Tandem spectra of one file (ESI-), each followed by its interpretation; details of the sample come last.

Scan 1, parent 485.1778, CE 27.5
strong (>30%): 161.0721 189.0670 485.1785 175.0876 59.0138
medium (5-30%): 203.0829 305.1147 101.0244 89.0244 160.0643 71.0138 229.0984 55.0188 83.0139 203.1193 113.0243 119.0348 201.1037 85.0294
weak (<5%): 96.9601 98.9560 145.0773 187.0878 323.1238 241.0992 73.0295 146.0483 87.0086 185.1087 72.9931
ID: C21H29N2O11-; most likely C21H30N2O11 as [M-H]-. No structure assigned. Confidence 0.93.
Peaks: 55.0188 C3H3O-; 59.0138 C2H3O2-; 71.0138 C3H3O2-; 83.0139 C4H3O2-; 85.0294 C4H5O2-; 89.0244 C3H5O3-; 101.0244 C4H5O3-; 113.0243 C5H5O3-; 119.0348 C4H7O4-; 145.0773 C9H9N2-; 160.0643 C9H8N2O-•; 161.0721 C9H9N2O-; 175.0876 C10H11N2O-; 187.0878 C11H11N2O-; 189.0670 C10H9N2O2-; 201.1037 C12H13N2O-; 203.0829 C11H11N2O2-; 203.1193 C12H15N2O-; 229.0984 C13H13N2O2-; 305.1147 C15H17N2O5-; 323.1238 C15H19N2O6-; 485.1785 C21H29N2O11- (precursor)

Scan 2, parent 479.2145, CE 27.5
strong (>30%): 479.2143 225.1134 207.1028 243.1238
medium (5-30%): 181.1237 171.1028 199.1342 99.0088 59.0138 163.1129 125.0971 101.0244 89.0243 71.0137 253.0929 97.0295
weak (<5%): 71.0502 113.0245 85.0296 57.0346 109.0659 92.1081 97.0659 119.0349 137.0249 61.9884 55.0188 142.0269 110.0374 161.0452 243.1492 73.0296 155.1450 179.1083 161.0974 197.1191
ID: C21H35O12-; most likely C21H36O12 as [M-H]-. No structure assigned. Confidence 0.99.
Peaks: 57.0346 C3H5O-; 59.0138 C2H3O2-; 71.0137 C3H3O2-; 71.0502 C4H7O-; 85.0296 C4H5O2-; 89.0243 C3H5O3-; 97.0295 C5H5O2-; 99.0088 C4H3O3-; 101.0244 C4H5O3-; 109.0659 C7H9O-; 113.0245 C5H5O3-; 125.0971 C8H13O-; 163.1129 C11H15O-; 171.1028 C9H15O3-; 181.1237 C11H17O2-; 199.1342 C11H19O3-; 207.1028 C12H15O3-; 225.1134 C12H17O4-; 243.1238 C12H19O5-; 253.0929 C9H17O8-; 479.2143 C21H35O12- (precursor)

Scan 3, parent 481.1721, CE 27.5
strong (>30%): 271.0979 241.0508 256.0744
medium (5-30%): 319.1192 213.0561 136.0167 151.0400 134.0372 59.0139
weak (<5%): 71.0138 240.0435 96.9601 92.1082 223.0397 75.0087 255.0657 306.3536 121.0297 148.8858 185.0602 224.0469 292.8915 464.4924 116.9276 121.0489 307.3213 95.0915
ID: C23H29O11-; most likely C23H30O11 as [M-H]-. No structure assigned. Class: Stilbenes. Confidence 0.91.
Structure candidates for C23H30O11 [M-H]-, most likely first: COc1cc(C(CO)C(O)c2ccc(OC3OC(CO)C(O)C(O)C3O)c(OC)c2)ccc1O, p=0.19; COc1cc(C(O)C(CO)c2ccc(OC3OC(CO)C(O)C(O)C3O)c(OC)c2)ccc1O (in silico), p=0.07; other, p=0.74
Peaks: 59.0139 C2H3O2-; 71.0138 C3H3O2-; 136.0167 C7H4O3-•; 151.0400 C8H7O3-; 213.0561 C13H9O3-; 241.0508 C14H9O4-; 256.0744 C15H12O4-•; 271.0979 C16H15O4-; 319.1192 C17H19O6-

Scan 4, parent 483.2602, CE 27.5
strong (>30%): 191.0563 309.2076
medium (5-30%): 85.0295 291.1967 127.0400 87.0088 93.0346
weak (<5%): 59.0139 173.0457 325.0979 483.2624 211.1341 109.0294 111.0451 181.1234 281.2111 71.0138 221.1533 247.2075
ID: C25H39O9-; most likely C25H40O9 as [M-H]-. No structure assigned. Confidence 0.90.
Peaks: 85.0295 C4H5O2-; 87.0088 C3H3O3-; 93.0346 C6H5O-; 127.0400 C6H7O3-; 191.0563 C7H11O6-; 291.1967 C18H27O3-; 309.2076 C18H29O4-; 483.2624 C25H39O9- (precursor)

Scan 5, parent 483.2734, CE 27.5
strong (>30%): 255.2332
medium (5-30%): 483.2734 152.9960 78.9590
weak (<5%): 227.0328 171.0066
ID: Lipid: LPG 16:0 (C22H45O9P, [M-H]-).
Peaks: 78.9590 O3P-; 152.9960 C3H6O5P-; 255.2332 C16H31O2-; 483.2734 C22H44O9P- (precursor)

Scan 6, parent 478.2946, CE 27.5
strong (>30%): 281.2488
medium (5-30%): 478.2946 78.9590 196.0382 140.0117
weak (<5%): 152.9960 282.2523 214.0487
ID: [M-H]- of LPE 18:1, C23H46NO7P (rule-based lipid annotation).
Peaks: 78.9590 O3P-; 140.0117 C2H7NO4P-; 196.0382 C5H11NO5P-; 281.2488 C18H33O2-; 478.2946 C23H45NO7P- (precursor)

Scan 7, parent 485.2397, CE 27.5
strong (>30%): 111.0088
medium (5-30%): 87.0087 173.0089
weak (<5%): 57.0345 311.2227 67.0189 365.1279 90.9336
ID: C24H37O10-; most likely C24H38O10 as [M-H]-. No structure assigned. Class: Carboxylic acids and derivatives. Confidence 0.96.
Peaks: 87.0087 C3H3O3-; 111.0088 C5H3O3-; 173.0089 C6H5O6-

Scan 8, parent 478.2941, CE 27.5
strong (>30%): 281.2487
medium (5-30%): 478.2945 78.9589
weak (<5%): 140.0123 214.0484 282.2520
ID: [M-H]- of LPE 18:1, C23H46NO7P (rule-based lipid annotation).
Peaks: 78.9589 O3P-; 281.2487 C18H33O2-; 478.2945 C23H45NO7P- (precursor)

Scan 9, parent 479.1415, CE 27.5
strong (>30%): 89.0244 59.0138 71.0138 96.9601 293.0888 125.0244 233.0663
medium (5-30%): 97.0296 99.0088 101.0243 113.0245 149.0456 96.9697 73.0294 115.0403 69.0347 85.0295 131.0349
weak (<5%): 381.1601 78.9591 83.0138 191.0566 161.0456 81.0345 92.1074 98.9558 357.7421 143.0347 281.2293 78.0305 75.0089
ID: C19H27O14-; most likely C18H26O12 as [M+HCOO]-. No structure assigned. Class: Organooxygen compounds. Confidence 0.90.
Peaks: 59.0138 C2H3O2-; 69.0347 C4H5O-; 71.0138 C3H3O2-; 73.0294 C3H5O2-; 83.0138 C4H3O2-; 85.0295 C4H5O2-; 89.0244 C3H5O3-; 97.0296 C5H5O2-; 99.0088 C4H3O3-; 101.0243 C4H5O3-; 113.0245 C5H5O3-; 115.0403 C5H7O3-; 125.0244 C6H5O3-; 131.0349 C5H7O4-; 149.0456 C5H9O5-; 191.0566 C7H11O6-; 233.0663 C9H13O7-; 293.0888 C11H17O9-

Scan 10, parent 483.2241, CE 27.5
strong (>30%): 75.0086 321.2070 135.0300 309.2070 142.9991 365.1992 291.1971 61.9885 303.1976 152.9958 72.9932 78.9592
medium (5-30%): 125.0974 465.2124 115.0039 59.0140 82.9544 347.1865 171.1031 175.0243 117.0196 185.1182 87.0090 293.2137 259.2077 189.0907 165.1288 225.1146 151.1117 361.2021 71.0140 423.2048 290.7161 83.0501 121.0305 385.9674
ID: Composition C24H35O10-; not identified further. Confidence 0.92.
Peaks: 59.0140 C2H3O2-; 71.0140 C3H3O2-; 72.9932 C2HO3-; 75.0086 C2H3O3-; 83.0501 C5H7O-; 87.0090 C3H3O3-; 115.0039 C4H3O4-; 117.0196 C4H5O4-; 121.0305 C7H5O2-; 125.0974 C8H13O-; 135.0300 C4H7O5-; 142.9991 C5H3O5-; 165.1288 C11H17O-; 171.1031 C9H15O3-; 175.0243 C6H7O6-; 185.1182 C10H17O3-; 259.2077 C18H27O-; 291.1971 C18H27O3-; 303.1976 C19H27O3-; 309.2070 C18H29O4-; 321.2070 C19H29O4-; 347.1865 C20H27O5-; 361.2021 C21H29O5-; 465.2124 C24H33O9- (loss of H2O)

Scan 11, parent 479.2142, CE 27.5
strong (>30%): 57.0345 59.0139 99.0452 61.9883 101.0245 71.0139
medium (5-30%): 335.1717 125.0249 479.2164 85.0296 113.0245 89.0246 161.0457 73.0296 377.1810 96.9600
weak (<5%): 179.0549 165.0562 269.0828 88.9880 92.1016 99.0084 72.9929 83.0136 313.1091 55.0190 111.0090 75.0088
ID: Composition C21H35O12-; not identified further. Confidence 1.00.
Peaks: 57.0345 C3H5O-; 59.0139 C2H3O2-; 71.0139 C3H3O2-; 73.0296 C3H5O2-; 85.0296 C4H5O2-; 89.0246 C3H5O3-; 99.0452 C5H7O2-; 101.0245 C4H5O3-; 113.0245 C5H5O3-; 125.0249 C6H5O3-; 161.0457 C6H9O5-; 165.0562 C9H9O3-; 335.1717 C15H27O8-; 377.1810 C17H29O9-; 479.2164 C21H35O12- (precursor)

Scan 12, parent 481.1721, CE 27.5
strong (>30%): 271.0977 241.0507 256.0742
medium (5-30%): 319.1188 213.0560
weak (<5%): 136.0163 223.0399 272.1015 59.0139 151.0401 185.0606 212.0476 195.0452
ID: C23H29O11-; most likely C23H30O11 as [M-H]-. No structure assigned. Class: Stilbenes. Confidence 0.92.
Structure candidates for C23H30O11 [M-H]-, most likely first: COc1cc(C(CO)C(O)c2ccc(OC3OC(CO)C(O)C(O)C3O)c(OC)c2)ccc1O, p=0.19; COc1cc(C(O)C(CO)c2ccc(OC3OC(CO)C(O)C(O)C3O)c(OC)c2)ccc1O (in silico), p=0.07; other, p=0.74
Peaks: 213.0560 C13H9O3-; 241.0507 C14H9O4-; 256.0742 C15H12O4-•; 271.0977 C16H15O4-; 319.1188 C17H19O6-

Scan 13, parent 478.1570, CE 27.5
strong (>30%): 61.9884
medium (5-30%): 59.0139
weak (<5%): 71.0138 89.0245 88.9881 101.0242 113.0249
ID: Level 4: C19H28NO13-.
Peaks: 59.0139 C2H3O2-

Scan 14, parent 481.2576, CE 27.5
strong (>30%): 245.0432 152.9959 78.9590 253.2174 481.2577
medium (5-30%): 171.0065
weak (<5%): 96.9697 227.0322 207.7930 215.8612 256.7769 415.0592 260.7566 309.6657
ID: LPG 16:1, C22H43O9P, [M-H]-; lysophosphatidylglycerol by its class-specific fragments.
Peaks: 78.9590 O3P-; 96.9697 H2O4P-; 152.9959 C3H6O5P-; 171.0065 C3H8O6P-; 245.0432 C6H14O8P-; 253.2174 C16H29O2-; 481.2577 C22H42O9P- (precursor)

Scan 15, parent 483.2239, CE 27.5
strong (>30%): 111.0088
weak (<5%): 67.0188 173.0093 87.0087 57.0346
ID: C24H35O10-; most likely C24H36O10 as [M-H]-. No structure assigned. Class: Carboxylic acids and derivatives. Confidence 0.98.
Peaks: 67.0188 C4H3O-; 87.0087 C3H3O3-; 111.0088 C5H3O3-; 173.0093 C6H5O6-

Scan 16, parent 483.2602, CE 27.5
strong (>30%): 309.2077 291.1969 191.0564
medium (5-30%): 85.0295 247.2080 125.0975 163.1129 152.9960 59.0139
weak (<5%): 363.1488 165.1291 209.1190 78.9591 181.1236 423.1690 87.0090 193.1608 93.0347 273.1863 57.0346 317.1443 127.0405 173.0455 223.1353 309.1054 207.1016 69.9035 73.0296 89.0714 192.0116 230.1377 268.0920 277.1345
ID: Composition C25H39O9-; not identified further. Confidence 0.95.
Peaks: 59.0139 C2H3O2-; 85.0295 C4H5O2-; 125.0975 C8H13O-; 163.1129 C11H15O-; 165.1291 C11H17O-; 191.0564 C7H11O6-; 209.1190 C12H17O3-; 291.1969 C18H27O3-; 309.2077 C18H29O4-

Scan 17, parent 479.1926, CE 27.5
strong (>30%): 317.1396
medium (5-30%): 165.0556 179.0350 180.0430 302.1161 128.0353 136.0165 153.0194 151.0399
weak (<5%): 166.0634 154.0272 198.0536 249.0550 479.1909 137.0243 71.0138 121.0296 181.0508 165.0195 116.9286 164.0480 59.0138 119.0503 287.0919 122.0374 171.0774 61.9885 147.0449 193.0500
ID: C24H31O10-; most likely C24H32O10 as [M-H]-. No structure assigned. Confidence 0.99.
Peaks: 151.0399 C8H7O3-; 153.0194 C7H5O4-; 165.0556 C9H9O3-; 179.0350 C9H7O4-; 249.0550 C16H9O3-; 317.1396 C18H21O5-; 479.1909 C24H31O10- (precursor)

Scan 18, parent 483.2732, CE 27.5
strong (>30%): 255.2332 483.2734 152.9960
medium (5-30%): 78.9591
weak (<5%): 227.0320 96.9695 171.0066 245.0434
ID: Level 3: LPG 16:0 | C22H45O9P | [M-H]-.
Peaks: 78.9591 O3P-; 152.9960 C3H6O5P-; 255.2332 C16H31O2-; 483.2734 C22H44O9P- (precursor)

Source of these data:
Source given for the study: Cycas revoluta
Instrument: Q Exactive
Title: Reference metabolome of Cycas revoluta, several tissues, redundant spectra removed
